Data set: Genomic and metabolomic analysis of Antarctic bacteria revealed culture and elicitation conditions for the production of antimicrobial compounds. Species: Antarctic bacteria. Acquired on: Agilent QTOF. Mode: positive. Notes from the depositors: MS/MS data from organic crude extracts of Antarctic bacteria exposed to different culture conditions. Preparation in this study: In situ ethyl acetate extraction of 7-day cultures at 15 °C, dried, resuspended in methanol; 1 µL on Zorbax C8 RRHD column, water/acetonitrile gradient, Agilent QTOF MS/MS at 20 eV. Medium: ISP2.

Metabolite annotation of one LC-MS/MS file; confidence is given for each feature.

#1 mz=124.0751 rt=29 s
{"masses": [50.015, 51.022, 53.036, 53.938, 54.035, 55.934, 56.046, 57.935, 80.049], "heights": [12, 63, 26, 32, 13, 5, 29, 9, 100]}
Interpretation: Fragments: 80.049 C5H6N+, 54.035 C3H4N+, 51.022 C4H3+. C7H10NO+; most likely C7H9NO as [M+H]+. No structure assigned. (p = 0.94)

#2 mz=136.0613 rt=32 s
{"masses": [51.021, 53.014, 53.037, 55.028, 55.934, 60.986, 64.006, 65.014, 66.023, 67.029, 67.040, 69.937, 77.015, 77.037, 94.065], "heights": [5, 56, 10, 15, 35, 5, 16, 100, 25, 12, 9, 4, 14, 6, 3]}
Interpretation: The ion is C5H6N5+. (p = 1.00)

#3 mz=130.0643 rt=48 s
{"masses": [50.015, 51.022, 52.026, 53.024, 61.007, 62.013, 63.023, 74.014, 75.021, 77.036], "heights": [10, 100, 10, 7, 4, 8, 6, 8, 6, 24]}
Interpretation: Tentative: Quinoline (C9H7N, [M+H]+), c1cccc2ncccc12, or a close isomer.

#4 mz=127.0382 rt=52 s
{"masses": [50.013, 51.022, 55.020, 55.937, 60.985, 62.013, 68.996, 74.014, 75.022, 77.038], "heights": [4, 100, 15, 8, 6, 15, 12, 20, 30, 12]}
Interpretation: The ion is C6H7O3+. (p = 1.00)

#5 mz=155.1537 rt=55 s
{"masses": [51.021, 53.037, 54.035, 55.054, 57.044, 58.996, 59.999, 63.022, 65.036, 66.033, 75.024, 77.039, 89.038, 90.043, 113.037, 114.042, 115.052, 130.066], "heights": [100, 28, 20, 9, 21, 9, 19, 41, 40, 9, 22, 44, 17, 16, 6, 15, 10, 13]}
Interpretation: The ion is C9H19N2+. (p = 0.94)

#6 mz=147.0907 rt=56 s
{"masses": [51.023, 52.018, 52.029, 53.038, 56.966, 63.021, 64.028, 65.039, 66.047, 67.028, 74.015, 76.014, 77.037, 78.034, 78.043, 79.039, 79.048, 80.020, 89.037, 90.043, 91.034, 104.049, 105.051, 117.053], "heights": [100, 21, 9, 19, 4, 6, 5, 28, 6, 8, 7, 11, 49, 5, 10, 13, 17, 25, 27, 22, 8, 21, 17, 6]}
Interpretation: Fragment formulas: 104.049 C7H6N+, 89.037 C7H5+, 77.037 C6H5+, 65.039 C5H5+, 52.018 C3H2N+, 51.023 C4H3+. The ion is C9H11N2+. (p = 1.00)

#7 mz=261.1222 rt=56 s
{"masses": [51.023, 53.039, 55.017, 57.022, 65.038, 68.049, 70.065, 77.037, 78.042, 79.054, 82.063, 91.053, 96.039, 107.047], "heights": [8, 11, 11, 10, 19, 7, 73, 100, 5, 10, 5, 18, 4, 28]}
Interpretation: cyclo(tyrosyl-prolyl), O=C1NC(Cc2ccc(O)cc2)C(=O)N2CCCC12 or a close isomer (C14H16N2O3, [M+H]+). Class: Carboxylic acids and derivatives. (p = 0.92).
Ranked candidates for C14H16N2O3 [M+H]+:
0.92 cyclo(tyrosyl-prolyl), O=C1NC(Cc2ccc(O)cc2)C(=O)N2CCCC12
0.08 other

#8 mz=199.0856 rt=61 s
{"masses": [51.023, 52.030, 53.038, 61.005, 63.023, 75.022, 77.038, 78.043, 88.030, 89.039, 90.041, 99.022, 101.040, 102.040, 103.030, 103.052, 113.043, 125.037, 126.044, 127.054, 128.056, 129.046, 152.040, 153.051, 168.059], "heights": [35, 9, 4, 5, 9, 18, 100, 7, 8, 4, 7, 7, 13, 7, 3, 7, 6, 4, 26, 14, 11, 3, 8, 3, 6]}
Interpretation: C12H11N2O+; most likely C12H10N2O as [M+H]+. No structure assigned. (p = 0.96)

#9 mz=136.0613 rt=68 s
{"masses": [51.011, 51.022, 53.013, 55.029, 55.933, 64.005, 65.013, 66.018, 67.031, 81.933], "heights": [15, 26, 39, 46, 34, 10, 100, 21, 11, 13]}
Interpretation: Peaks explained: 65.013 C3HN2+, 55.029 C2H3N2+, 53.013 C2HN2+. The ion is C5H6N5+. (p = 1.00)

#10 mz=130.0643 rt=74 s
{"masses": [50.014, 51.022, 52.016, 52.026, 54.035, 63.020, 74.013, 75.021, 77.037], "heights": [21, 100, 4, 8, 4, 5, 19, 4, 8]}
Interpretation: C9H7N, seen as [M+H]+. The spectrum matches Quinoline, c1ccc2ncccc2c1 (MSI level 2).

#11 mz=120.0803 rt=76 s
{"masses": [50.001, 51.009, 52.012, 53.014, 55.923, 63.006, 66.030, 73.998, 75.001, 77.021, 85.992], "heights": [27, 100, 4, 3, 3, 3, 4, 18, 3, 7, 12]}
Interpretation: The ion is C8H10N+. (p = 0.99)

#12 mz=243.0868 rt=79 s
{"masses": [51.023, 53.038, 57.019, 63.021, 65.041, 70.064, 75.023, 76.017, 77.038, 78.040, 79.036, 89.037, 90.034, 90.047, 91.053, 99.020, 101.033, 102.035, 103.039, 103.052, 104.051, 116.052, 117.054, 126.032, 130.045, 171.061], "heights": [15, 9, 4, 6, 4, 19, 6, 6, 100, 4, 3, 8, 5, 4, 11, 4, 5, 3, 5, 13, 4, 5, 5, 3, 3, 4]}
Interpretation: Marker ions: 77.038 phenyl. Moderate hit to lumichrome, Cc1cc2nc3nc(O)nc(O)c3nc2cc1C; C12H10N4O2 as [M+H]+. The formula is firmer than the structure.

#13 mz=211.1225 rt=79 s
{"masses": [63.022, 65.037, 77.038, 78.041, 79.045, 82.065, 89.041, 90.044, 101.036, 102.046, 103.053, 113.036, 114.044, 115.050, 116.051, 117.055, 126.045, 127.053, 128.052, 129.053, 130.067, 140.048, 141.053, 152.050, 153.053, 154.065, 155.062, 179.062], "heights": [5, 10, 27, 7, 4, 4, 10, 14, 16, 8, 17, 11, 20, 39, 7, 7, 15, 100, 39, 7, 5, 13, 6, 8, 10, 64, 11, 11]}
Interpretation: C14H15N2+; most likely C14H14N2 as [M+H]+. No structure assigned. (p = 0.95).
Ranked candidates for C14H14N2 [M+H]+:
0.41 1-propyl-9H-pyrido[3,4-b]indole, CCCc1nccc2c1[nH]c1ccccc12
0.59 other

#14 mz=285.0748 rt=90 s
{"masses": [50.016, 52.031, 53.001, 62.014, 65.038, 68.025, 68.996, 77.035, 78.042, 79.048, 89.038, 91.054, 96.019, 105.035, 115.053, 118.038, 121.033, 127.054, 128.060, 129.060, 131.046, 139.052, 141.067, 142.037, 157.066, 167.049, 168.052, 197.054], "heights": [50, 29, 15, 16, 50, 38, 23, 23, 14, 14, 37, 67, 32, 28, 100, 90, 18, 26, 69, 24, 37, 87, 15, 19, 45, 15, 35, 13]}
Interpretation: Peaks explained: 157.066 C11H9O+, 139.052 C11H7+, 115.053 C9H7+, 91.054 C7H7+, 89.038 C7H5+, 65.038 C5H5+. C16H13O5+; most likely C16H12O5 as [M+H]+. No structure assigned. (p = 0.96).
Ranked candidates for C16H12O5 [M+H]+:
0.26 Glycitein, COc1cc2c(=O)c(-c3ccc(O)cc3)coc2cc1O
0.74 other

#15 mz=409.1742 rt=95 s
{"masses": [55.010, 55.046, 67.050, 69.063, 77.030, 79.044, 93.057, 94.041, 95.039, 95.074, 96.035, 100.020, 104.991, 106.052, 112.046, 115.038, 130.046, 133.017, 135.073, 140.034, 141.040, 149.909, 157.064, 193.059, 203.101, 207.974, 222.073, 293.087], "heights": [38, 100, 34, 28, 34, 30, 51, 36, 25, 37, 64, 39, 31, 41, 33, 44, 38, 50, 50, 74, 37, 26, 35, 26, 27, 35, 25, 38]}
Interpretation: Unassigned.

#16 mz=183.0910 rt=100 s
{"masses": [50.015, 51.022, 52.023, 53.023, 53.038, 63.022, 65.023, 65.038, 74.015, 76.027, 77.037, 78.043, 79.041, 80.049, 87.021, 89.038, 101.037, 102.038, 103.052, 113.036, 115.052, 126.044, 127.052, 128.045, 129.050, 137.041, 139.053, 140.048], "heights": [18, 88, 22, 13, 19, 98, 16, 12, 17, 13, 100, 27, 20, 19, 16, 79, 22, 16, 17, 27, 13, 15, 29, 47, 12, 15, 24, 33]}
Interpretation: C12H11N2+; most likely C12H10N2 as [M+H]+. No structure assigned. (p = 0.95).
Ranked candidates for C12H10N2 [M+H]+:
0.07 5,10-dihydrophenazine, c1ccc2c(c1)Nc1ccccc1N2
0.05 9H-carbazol-3-amine, Nc1ccc2[nH]c3ccccc3c2c1
0.88 other

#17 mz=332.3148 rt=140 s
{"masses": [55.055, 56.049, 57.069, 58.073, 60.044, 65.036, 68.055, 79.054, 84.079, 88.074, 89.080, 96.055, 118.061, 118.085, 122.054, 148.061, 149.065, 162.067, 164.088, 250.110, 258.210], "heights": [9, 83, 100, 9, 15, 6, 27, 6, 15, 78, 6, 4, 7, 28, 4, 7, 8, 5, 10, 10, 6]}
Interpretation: The ion is C19H42NO3+. (p = 0.96).
Ranked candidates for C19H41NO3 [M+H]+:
0.13 CCCCCCCCCCCCCCC[N+]([O-])(CCO)CCO (in silico)
0.04 2-[3-dodecoxypropyl(2-hydroxyethyl)amino]ethanol, CCCCCCCCCCCCOCCCN(CCO)CCO
0.03 CCCCCCCCCCCCCCOCN(CCO)CCO (in silico)
0.80 other

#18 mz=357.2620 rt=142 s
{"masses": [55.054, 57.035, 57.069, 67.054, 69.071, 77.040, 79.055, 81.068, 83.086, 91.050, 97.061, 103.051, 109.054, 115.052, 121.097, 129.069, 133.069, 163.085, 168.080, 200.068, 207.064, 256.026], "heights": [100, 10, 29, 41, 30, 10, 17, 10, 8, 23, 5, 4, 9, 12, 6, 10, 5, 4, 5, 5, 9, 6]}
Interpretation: C20H37O5+; most likely C20H36O5 as [M+H]+. No structure assigned. (p = 0.92)

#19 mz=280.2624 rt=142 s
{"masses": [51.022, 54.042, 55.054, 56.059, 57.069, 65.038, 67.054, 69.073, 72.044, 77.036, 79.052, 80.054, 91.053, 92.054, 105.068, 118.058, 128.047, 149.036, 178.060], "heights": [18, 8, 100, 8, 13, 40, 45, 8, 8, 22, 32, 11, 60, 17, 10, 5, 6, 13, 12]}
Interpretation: Fragments: 91.053 C7H7+, 67.054 C5H7+, 55.054 C4H7+. The ion is C18H34NO+. (p = 1.00)

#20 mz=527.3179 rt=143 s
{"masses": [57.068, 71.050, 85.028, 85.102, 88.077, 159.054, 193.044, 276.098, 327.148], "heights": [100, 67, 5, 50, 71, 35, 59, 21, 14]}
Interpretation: C26H48NaO9+; most likely C26H48O9 as [M+Na]+. No structure assigned. This ion alone may not settle the call. (p = 0.93)

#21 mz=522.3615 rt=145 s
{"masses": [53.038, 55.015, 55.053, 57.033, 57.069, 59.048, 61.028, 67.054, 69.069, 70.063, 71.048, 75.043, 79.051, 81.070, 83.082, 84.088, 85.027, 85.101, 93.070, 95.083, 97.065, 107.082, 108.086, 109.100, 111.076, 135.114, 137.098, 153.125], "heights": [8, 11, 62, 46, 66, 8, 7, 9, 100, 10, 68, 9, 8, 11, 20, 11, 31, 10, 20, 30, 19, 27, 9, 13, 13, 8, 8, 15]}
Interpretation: Fragments: 85.027 C4H5O2+, 71.048 C4H7O+, 69.069 C5H9+, 57.069 C4H9+, 57.033 C3H5O+, 55.053 C4H7+. C26H52NO9+; most likely C26H48O9 as [M+NH4]+. No structure assigned. (p = 0.97).
Ranked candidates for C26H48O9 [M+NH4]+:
0.30 Rha-C10-C10, CCCCCCCC(CC(=O)O)OC(=O)CC(CCCCCCC)OC1OC(C)C(O)C(O)C1O
0.70 other

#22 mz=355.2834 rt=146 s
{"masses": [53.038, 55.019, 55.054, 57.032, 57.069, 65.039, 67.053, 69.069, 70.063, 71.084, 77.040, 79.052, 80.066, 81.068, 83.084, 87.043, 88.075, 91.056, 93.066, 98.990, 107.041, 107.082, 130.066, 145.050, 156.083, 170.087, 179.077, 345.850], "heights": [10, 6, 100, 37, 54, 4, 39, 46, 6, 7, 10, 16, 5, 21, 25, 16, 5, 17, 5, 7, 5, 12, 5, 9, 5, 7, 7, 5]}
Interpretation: The ion is C21H39O4+. (p = 1.00)
